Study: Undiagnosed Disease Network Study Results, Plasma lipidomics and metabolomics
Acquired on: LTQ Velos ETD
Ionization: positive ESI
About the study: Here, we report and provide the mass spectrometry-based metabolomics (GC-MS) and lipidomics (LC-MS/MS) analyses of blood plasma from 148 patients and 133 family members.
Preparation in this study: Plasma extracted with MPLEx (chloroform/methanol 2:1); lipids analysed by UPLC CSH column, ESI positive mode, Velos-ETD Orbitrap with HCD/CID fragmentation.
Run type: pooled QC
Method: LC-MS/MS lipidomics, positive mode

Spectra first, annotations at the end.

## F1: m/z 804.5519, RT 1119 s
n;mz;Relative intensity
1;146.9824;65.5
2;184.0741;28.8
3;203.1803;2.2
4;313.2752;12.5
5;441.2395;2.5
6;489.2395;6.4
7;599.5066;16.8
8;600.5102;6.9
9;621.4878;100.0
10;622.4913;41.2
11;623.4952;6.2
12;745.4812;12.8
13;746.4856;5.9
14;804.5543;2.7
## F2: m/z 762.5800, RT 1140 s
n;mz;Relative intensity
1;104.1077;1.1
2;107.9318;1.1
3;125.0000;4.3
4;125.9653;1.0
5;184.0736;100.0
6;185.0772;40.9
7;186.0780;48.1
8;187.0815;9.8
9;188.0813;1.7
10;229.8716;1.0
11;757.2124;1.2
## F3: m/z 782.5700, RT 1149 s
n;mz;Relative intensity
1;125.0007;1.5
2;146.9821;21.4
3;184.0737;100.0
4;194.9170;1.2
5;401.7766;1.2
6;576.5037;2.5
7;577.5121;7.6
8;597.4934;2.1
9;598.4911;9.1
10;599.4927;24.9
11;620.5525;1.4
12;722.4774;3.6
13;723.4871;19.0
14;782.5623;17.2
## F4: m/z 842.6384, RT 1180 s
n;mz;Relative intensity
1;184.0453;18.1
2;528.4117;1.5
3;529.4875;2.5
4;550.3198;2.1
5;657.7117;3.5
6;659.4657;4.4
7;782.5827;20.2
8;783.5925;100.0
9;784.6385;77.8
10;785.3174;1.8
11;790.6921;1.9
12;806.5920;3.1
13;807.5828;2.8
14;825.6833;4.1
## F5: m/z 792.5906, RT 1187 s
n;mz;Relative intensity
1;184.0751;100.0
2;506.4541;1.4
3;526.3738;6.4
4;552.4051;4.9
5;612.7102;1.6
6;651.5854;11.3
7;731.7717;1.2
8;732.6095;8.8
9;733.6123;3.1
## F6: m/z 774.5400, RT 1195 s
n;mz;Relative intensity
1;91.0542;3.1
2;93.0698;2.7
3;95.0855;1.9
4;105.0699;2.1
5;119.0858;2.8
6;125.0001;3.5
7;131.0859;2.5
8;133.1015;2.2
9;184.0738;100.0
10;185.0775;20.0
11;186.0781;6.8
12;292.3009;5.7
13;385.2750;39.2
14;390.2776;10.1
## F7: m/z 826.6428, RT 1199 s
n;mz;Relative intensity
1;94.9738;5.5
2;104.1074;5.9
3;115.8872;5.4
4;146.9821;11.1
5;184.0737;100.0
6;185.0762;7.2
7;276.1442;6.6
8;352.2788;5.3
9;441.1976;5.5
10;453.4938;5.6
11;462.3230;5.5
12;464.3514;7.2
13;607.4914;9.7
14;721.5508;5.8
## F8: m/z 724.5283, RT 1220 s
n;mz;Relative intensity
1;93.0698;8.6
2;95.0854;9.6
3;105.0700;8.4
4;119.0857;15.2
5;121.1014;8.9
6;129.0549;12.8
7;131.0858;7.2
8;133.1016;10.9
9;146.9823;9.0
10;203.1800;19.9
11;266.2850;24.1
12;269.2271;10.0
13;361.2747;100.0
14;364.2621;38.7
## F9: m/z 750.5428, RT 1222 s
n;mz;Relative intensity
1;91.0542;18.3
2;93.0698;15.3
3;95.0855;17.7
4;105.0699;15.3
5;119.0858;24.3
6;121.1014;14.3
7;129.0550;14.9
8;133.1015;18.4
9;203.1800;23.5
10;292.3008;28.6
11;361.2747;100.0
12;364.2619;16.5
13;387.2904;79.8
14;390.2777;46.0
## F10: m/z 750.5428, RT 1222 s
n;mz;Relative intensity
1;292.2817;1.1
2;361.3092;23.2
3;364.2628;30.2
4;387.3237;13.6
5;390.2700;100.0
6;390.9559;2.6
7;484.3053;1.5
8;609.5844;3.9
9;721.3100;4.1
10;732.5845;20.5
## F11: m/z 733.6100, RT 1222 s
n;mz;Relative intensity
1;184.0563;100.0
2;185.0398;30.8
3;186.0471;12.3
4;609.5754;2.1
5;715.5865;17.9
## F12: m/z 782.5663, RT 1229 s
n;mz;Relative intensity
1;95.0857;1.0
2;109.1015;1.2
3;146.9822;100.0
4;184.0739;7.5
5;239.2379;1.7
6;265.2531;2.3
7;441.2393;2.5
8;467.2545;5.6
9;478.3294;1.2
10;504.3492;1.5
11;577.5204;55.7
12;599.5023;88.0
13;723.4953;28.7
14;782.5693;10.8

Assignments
F1 (804.5519): C44H80NNaO8P+; most likely C44H80NO8P as [M+Na]+. No structure assigned. Class: Glycerophospholipids.
Assigned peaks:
- 146.9824 C2H5NaO4P+
- 313.2752 C19H37O3+
- 489.2395 C25H39NaO6P+
- 745.4812 C41H71NaO8P+ (C3H9N lost)
- 804.5543 precursor
F2 (762.5800): No annotation.
F3 (782.5700): The ion is C42H82NNaO8P+. Class: Glycerophospholipids. Estimated probability 0.97.
Assigned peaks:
- 146.9821 C2H5NaO4P+
- 782.5623 precursor
F4 (842.6384): Unassigned.
F5 (792.5906): Level 3: PC O-38:6 | C46H82NO7P | [M+H]+.
Assigned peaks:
- 184.0751 C12H10NO+
- 552.4051 C28H59NO7P+
- 651.5854 C41H80O3P+ (C5H3NO4 lost)
F6 (774.5400): The ion is C45H77NO7P+. Class: Glycerophospholipids. Estimated probability 0.99.
Assigned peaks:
- 184.0738 C5H15NO4P+
- 292.3009 C20H38N+
- 385.2750 C25H37O3+
F7 (826.6428): Unknown.
F8 (724.5283): The ion is C41H75NO7P+. Class: Glycerophospholipids.
Assigned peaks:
- 93.0698 C7H9+
- 95.0854 C7H11+
- 105.0700 C8H9+
- 119.0857 C9H11+
- 121.1014 C9H13+
- 129.0549 C6H9O3+
- 131.0858 C10H11+
- 133.1016 C10H13+
- 203.1800 C15H23+
- 266.2850 C18H36N+
- 269.2271 C20H29+
- 361.2747 C23H37O3+
F9 (750.5428): The ion is C43H77NO7P+. Class: Glycerophospholipids. Estimated probability 1.00.
Assigned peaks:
- 91.0542 C7H7+
- 93.0698 C7H9+
- 95.0855 C7H11+
- 105.0699 C8H9+
- 119.0858 C9H11+
- 121.1014 C9H13+
- 129.0550 C6H9O3+
- 133.1015 C10H13+
- 203.1800 C15H23+
- 292.3008 C20H38N+
- 361.2747 C23H37O3+
- 364.2619 C18H39NO4P+
- 387.2904 C25H39O3+
F10 (750.5428): The ion is C43H77NO7P+. Class: Glycerophospholipids. Estimated probability 0.98.
Assigned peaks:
- 361.3092 C24H41O2+
F11 (733.6100): No confident match or formula.
F12 (782.5663): [M+Na]+ of PC 34:1, C42H82NO8P.
Assigned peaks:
- 146.9822 C2H5NaO4P+
- 467.2545 C23H41NaO6P+
- 723.4953 C39H73NaO8P+ (C3H9N lost)
- 782.5693 precursor
